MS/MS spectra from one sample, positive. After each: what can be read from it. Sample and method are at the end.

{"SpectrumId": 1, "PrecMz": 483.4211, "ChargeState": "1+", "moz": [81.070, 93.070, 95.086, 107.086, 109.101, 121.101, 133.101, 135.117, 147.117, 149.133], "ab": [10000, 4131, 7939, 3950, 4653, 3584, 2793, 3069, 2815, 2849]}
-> Level 3: related to the [M+H-2H2O]+ ion of Protopanaxadiol, CC(C)=CCCC(C)(O)C1CCC2(C)C1C(O)CC1C3(C)CCC(O)C(C)(C)C3CCC12C, with +C3H6O (+58.0419 Da). 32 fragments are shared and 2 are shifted. Ion formula C33H55O2+. Treat the relationship as a lead only. It comes off at 658 s.
Peak formulas, by exact mass: 149.133 C11H17+ | 147.117 C11H15+ | 135.117 C10H15+ | 133.101 C10H13+ | 121.101 C9H13+ | 109.101 C8H13+ | 107.086 C8H11+ | 95.086 C7H11+ | 93.070 C7H9+ | 81.070 C6H9+

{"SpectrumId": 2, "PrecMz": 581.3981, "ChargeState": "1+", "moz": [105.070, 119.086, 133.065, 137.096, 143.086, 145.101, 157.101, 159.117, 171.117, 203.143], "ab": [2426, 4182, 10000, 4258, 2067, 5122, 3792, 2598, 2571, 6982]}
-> Likely formula C40H52O3 ([M+H]+, ion C40H53O3+). Class: Prenol lipids. It comes off at 661 s.
Peak formulas, by exact mass: 203.143 C14H19O+ | 171.117 C13H15+ | 159.117 C12H15+ | 157.101 C12H13+ | 145.101 C11H13+ | 143.086 C11H11+ | 137.096 C9H13O+ | 133.065 C9H9O+ | 119.086 C9H11+ | 105.070 C8H9+
Possible structures for C40H52O3 [M+H]+ (probability): Phoenicoxanthin, CC(C=CC=C(C)C=CC1=C(C)C(=O)CCC1(C)C)=CC=CC=C(C)C=CC=C(C)C=CC1=C(C)C(=O)C(O)CC1(C)C 0.15 | something else 0.85

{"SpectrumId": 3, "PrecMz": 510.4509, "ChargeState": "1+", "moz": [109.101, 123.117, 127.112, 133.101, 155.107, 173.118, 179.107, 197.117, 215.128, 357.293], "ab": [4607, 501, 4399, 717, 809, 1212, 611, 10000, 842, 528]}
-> Formula only (level 4): ion C31H60NO4+; adduct uncertain. It comes off at 668 s.
Peak formulas, by exact mass: 215.128 C11H19O4+ | 197.117 C11H17O3+ | 179.107 C11H15O2+ | 173.118 C9H17O3+ | 155.107 C9H15O2+ | 133.101 C10H13+ | 127.112 C8H15O+ | 123.117 C9H15+ | 109.101 C8H13+

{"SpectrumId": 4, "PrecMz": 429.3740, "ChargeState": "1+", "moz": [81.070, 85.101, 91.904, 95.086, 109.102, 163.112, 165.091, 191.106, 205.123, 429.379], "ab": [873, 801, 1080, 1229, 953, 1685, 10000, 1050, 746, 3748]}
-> The ion is C29H49O2+. Class: Prenol lipids. It comes off at 678 s.
Peak formulas, by exact mass: 205.123 C13H17O2+ | 191.106 C12H15O2+ | 165.091 C10H13O2+ | 163.112 C11H15O+ | 109.102 C8H13+ | 95.086 C7H11+ | 85.101 C6H13+ | 81.070 C6H9+

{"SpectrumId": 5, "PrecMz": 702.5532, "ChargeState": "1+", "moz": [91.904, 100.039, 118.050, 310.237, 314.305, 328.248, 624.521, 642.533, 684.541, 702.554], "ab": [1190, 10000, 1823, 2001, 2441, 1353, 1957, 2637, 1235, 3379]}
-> Likely formula C39H75NO9 ([M+H]+, ion C39H76NO9+). It comes off at 687 s.
Peak formulas, by exact mass: 702.554 C39H76NO9+ (precursor) | 684.541 C39H74NO8+ (loss of H2O) | 642.533 C37H72NO7+ (loss of C2H4O2) | 624.521 C37H70NO6+ (loss of C2H6O3) | 328.248 C18H34NO4+ | 314.305 C19H40NO2+ | 310.237 C18H32NO3+ | 118.050 C4H8NO3+ | 100.039 C4H6NO2+

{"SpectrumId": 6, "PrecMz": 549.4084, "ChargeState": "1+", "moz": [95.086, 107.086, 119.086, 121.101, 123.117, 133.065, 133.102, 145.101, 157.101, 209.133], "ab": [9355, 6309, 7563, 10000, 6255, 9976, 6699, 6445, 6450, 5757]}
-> Tentative composition C40H53O+. Class: Prenol lipids. It comes off at 690 s.
Peak formulas, by exact mass: 209.133 C16H17+ | 157.101 C12H13+ | 145.101 C11H13+ | 133.102 C10H13+ | 133.065 C9H9O+ | 123.117 C9H15+ | 121.101 C9H13+ | 119.086 C9H11+ | 107.086 C8H11+ | 95.086 C7H11+

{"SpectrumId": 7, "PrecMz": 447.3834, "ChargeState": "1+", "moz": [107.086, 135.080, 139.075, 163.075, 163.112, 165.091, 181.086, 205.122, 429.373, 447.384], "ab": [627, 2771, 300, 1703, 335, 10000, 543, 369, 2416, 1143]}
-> The ion is C29H51O3+. Class: Prenol lipids. It comes off at 705 s.
Peak formulas, by exact mass: 447.384 C29H51O3+ (precursor) | 429.373 C29H49O2+ (loss of H2O) | 181.086 C10H13O3+ | 165.091 C10H13O2+ | 163.075 C10H11O2+ | 135.080 C9H11O+ | 107.086 C8H11+

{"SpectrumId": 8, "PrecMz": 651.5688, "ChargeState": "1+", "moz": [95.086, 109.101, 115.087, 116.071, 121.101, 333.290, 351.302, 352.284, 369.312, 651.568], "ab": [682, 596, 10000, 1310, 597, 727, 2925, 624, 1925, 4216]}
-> Likely formula C39H74N2O5 ([M+H]+, ion C39H75N2O5+). Class: Carboxylic acids and derivatives. It comes off at 709 s.
Peak formulas, by exact mass: 651.568 C39H75N2O5+ (precursor) | 369.312 C21H41N2O3+ | 352.284 C21H38NO3+ | 351.302 C21H39N2O2+ | 333.290 C21H37N2O+ | 121.101 C9H13+ | 116.071 C5H10NO2+ | 115.087 C5H11N2O+ | 109.101 C8H13+ | 95.086 C7H11+
Possible structures for C39H74N2O5 [M+H]+ (probability): CCCCCCCCC=CCCCCCCCC(=O)OC(CCCCCCCCCCCCC)CC(=O)NC(CCCN)C(=O)O (in silico) 0.09 | CCCCCCCCC=CCCCCCCCC(=O)OC(CCCCCCCC)CCCCCCC(=O)NC(CCCN)C(=O)O 0.07 | something else 0.84

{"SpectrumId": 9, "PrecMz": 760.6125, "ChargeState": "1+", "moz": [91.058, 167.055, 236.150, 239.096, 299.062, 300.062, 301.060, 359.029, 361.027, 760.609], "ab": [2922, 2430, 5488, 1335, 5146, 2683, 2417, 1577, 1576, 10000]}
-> DGTS or DGTA betaine lipid; DGTS 36:4; C46H81NO7; [M+H]+. Only the total of carbons and double bonds is known. It comes off at 709 s.
Peak formulas, by exact mass: 760.609 C46H82NO7+ (precursor) | 239.096 C15H13NO2+• | 236.150 C10H22NO5+ | 167.055 C5H11O6+

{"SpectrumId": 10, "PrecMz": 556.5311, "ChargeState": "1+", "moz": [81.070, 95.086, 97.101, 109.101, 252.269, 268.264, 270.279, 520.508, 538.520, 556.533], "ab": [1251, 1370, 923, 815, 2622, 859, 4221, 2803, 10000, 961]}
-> Likely formula C34H69NO4 ([M+H]+, ion C34H70NO4+). Class: Sphingolipids. It comes off at 710 s.
Peak formulas, by exact mass: 556.533 C34H70NO4+ (precursor) | 538.520 C34H68NO3+ (loss of H2O) | 520.508 C34H66NO2+ (loss of 2 H2O) | 270.279 C17H36NO+ | 268.264 C17H34NO+ | 252.269 C17H34N+ | 109.101 C8H13+ | 97.101 C7H13+ | 95.086 C7H11+ | 81.070 C6H9+

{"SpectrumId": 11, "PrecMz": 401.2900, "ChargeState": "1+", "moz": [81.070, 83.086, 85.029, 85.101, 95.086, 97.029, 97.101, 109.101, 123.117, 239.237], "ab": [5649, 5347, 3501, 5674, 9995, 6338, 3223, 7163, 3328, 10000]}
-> The ion is C22H41O6+. It comes off at 730 s.
Peak formulas, by exact mass: 239.237 C16H31O+ | 123.117 C9H15+ | 109.101 C8H13+ | 97.101 C7H13+ | 97.029 C5H5O2+ | 95.086 C7H11+ | 85.101 C6H13+ | 85.029 C4H5O2+ | 83.086 C6H11+ | 81.070 C6H9+

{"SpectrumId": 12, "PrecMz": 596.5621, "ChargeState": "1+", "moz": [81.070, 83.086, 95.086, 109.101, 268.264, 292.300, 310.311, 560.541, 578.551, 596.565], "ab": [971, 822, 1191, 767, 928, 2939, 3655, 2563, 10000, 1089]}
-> Lipid Cer 37:1;O3 (C37H73NO4, [M+H]+); chains and positions are not fixed. It comes off at 741 s.
Peak formulas, by exact mass: 596.565 C37H74NO4+ (precursor) | 578.551 C37H72NO3+ (loss of H2O) | 560.541 C37H70NO2+ (loss of 2 H2O) | 310.311 C20H40NO+ | 292.300 C20H38N+ | 268.264 C17H34NO+ | 109.101 C8H13+ | 95.086 C7H11+ | 83.086 C6H11+ | 81.070 C6H9+

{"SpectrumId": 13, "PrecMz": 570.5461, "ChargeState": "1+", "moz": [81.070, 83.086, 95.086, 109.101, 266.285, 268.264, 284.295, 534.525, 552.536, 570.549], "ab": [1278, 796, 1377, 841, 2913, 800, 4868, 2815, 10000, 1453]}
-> Likely formula C35H71NO4 ([M+H]+, ion C35H72NO4+). Class: Sphingolipids. It comes off at 742 s.
Peak formulas, by exact mass: 570.549 C35H72NO4+ (precursor) | 552.536 C35H70NO3+ (loss of H2O) | 534.525 C35H68NO2+ (loss of 2 H2O) | 284.295 C18H38NO+ | 268.264 C17H34NO+ | 266.285 C18H36N+ | 109.101 C8H13+ | 95.086 C7H11+ | 83.086 C6H11+ | 81.070 C6H9+

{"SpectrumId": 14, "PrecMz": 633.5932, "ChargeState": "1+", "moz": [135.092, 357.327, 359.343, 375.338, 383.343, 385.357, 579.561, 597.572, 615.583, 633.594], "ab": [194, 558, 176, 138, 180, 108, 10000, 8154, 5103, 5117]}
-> Tentative composition C40H77N2O3+. It comes off at 748 s.
Peak formulas, by exact mass: 633.594 C40H77N2O3+ (precursor) | 615.583 C40H75N2O2+ (loss of H2O) | 597.572 C40H73N2O+ (loss of 2 H2O) | 579.561 C40H71N2+ (loss of 3 H2O)

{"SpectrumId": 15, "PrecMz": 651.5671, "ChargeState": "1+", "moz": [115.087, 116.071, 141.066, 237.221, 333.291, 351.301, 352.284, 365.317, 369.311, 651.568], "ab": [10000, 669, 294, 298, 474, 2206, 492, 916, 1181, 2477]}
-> Likely formula C39H74N2O5 ([M+H]+, ion C39H75N2O5+). Class: Carboxylic acids and derivatives. It comes off at 762 s.
Peak formulas, by exact mass: 651.568 C39H75N2O5+ (precursor) | 369.311 C21H41N2O3+ | 365.317 C22H41N2O2+ | 352.284 C21H38NO3+ | 351.301 C21H39N2O2+ | 333.291 C21H37N2O+ | 116.071 C5H10NO2+ | 115.087 C5H11N2O+
Possible structures for C39H74N2O5 [M+H]+ (probability): CCCCCCCCC=CCCCCCCCC(=O)OC(CCCCCCCCCCCCC)CC(=O)NC(CCCN)C(=O)O (in silico) 0.09 | CCCCCCCCC=CCCCCCCCC(=O)OC(CCCCCCCC)CCCCCCC(=O)NC(CCCN)C(=O)O 0.07 | something else 0.84

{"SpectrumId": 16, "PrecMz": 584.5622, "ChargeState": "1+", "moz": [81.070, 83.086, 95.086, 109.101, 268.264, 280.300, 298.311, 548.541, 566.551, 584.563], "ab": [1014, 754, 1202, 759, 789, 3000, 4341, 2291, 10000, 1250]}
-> Likely formula C36H73NO4 ([M+H]+, ion C36H74NO4+). Class: Sphingolipids. It comes off at 764 s.
Peak formulas, by exact mass: 584.563 C36H74NO4+ (precursor) | 566.551 C36H72NO3+ (loss of H2O) | 548.541 C36H70NO2+ (loss of 2 H2O) | 298.311 C19H40NO+ | 280.300 C19H38N+ | 268.264 C17H34NO+ | 109.101 C8H13+ | 95.086 C7H11+ | 83.086 C6H11+ | 81.070 C6H9+

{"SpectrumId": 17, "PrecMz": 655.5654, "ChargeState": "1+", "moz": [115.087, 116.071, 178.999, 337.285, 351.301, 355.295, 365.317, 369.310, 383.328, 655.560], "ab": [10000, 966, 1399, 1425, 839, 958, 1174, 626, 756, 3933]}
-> Likely formula C38H74N2O6 ([M+H]+, ion C38H75N2O6+). Class: Carboxylic acids and derivatives. It comes off at 766 s.
Peak formulas, by exact mass: 655.560 C38H75N2O6+ (precursor) | 383.328 C22H43N2O3+ | 369.310 C21H41N2O3+ | 365.317 C22H41N2O2+ | 355.295 C20H39N2O3+ | 351.301 C21H39N2O2+ | 337.285 C20H37N2O2+ | 116.071 C5H10NO2+ | 115.087 C5H11N2O+
Possible structures for C38H74N2O6 [M+H]+ (probability): CC(C)CCCCCCCCCCCC(CC(=O)NC(CCCN)C(=O)O)OC(=O)CC(O)CCCCCCCCCCC(C)C (in silico) 0.09 | CC(C)CCCCCCCCCCCC(O)CC(=O)NC(CCCNC(=O)CC(O)CCCCCCCCCCC(C)C)C(=O)O (in silico) 0.03 | something else 0.88

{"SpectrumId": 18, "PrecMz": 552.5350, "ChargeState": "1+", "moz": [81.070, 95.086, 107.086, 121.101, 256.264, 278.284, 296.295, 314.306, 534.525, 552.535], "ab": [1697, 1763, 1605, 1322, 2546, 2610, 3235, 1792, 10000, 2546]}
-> Likely formula C35H69NO3 ([M+H]+, ion C35H70NO3+). Class: Sphingolipids. It comes off at 767 s.
Peak formulas, by exact mass: 552.535 C35H70NO3+ (precursor) | 534.525 C35H68NO2+ (loss of H2O) | 314.306 C19H40NO2+ | 296.295 C19H38NO+ | 278.284 C19H36N+ | 256.264 C16H34NO+ | 121.101 C9H13+ | 107.086 C8H11+ | 95.086 C7H11+ | 81.070 C6H9+

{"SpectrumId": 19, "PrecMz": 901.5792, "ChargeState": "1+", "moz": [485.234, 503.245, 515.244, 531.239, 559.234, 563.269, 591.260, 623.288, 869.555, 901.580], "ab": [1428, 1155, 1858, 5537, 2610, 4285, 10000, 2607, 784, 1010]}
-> Likely formula C56H76N4O6 ([M+H]+, ion C56H77N4O6+). Class: Tetrapyrroles and derivatives. It comes off at 782 s.
Peak formulas, by exact mass: 901.580 C56H77N4O6+ (precursor) | 869.555 C55H73N4O5+ (loss of CH4O) | 623.288 C36H39N4O6+ | 591.260 C35H35N4O5+ | 563.269 C36H37NO5+• | 559.234 C34H31N4O4+ | 531.239 C33H31N4O3+

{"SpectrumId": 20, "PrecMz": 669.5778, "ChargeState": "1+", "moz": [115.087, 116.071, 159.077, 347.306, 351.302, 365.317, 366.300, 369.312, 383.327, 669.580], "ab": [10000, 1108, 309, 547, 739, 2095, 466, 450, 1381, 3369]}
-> Likely formula C39H76N2O6 ([M+H]+, ion C39H77N2O6+). Class: Carboxylic acids and derivatives. It comes off at 784 s.
Peak formulas, by exact mass: 669.580 C39H77N2O6+ (precursor) | 383.327 C22H43N2O3+ | 369.312 C21H41N2O3+ | 366.300 C22H40NO3+ | 365.317 C22H41N2O2+ | 351.302 C21H39N2O2+ | 347.306 C22H39N2O+ | 116.071 C5H10NO2+ | 115.087 C5H11N2O+
Possible structures for C39H76N2O6 [M+H]+ (probability): CCCCCCCCCCCCCCCC(CC(=O)NC(CCCN)C(=O)O)OC(=O)CC(O)CCCCCCCCCCCCC (in silico) 0.06 | CC(C)CCCCCCCCCCCC(O)CC(=O)OC(CCCCCCCCCCCC(C)C)CC(=O)NC(CCCN)C(=O)O (in silico) 0.04 | something else 0.90

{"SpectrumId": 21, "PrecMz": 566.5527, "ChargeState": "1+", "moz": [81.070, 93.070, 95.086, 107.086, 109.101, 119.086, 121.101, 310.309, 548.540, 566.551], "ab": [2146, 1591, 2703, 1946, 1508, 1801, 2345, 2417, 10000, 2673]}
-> Tentative composition C36H72NO3+. It comes off at 793 s.
Peak formulas, by exact mass: 566.551 C36H72NO3+ (precursor) | 548.540 C36H70NO2+ (loss of H2O) | 310.309 C20H40NO+ | 121.101 C9H13+ | 119.086 C9H11+ | 109.101 C8H13+ | 107.086 C8H11+ | 95.086 C7H11+ | 93.070 C7H9+ | 81.070 C6H9+

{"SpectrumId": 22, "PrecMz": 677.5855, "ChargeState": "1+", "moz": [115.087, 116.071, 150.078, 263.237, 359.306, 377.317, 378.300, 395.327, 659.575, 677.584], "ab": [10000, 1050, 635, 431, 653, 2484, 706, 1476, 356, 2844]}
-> Likely formula C41H76N2O5 ([M+H]+, ion C41H77N2O5+). Class: Carboxylic acids and derivatives. It comes off at 823 s.
Peak formulas, by exact mass: 677.584 C41H77N2O5+ (precursor) | 395.327 C23H43N2O3+ | 378.300 C23H40NO3+ | 377.317 C23H41N2O2+ | 359.306 C23H39N2O+ | 263.237 C18H31O+ | 116.071 C5H10NO2+ | 115.087 C5H11N2O+
Possible structures for C41H76N2O5 [M+H]+ (probability): CCCCCCCCC=CCCCCCCCC(=O)OC(C=CCCCCCCCC)CCCCCCC(=O)NC(CCCN)C(=O)O 0.06 | CCCCCCCCC=CCCCCCCCC(=O)OC(CCCCCC=CCCCCCCCC)CC(=O)NC(CCCN)C(=O)O (in silico) 0.05 | something else 0.89

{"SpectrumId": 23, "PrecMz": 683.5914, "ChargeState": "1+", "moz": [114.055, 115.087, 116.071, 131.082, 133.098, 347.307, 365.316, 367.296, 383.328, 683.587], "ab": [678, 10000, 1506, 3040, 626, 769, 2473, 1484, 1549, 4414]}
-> Likely formula C40H78N2O6 ([M+H]+, ion C40H79N2O6+). Class: Carboxylic acids and derivatives. It comes off at 824 s.
Peak formulas, by exact mass: 683.587 C40H79N2O6+ (precursor) | 383.328 C22H43N2O3+ | 367.296 C21H39N2O3+ | 365.316 C22H41N2O2+ | 347.307 C22H39N2O+ | 133.098 C5H13N2O2+ | 131.082 C5H11N2O2+ | 116.071 C5H10NO2+ | 115.087 C5H11N2O+ | 114.055 C5H8NO2+

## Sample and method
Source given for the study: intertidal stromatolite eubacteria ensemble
Instrument: Q Exactive
Preparation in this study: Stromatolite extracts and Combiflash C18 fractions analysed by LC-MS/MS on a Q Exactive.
Sample: flag: 3; setting: intertidal pool; material: stromatolite
Study: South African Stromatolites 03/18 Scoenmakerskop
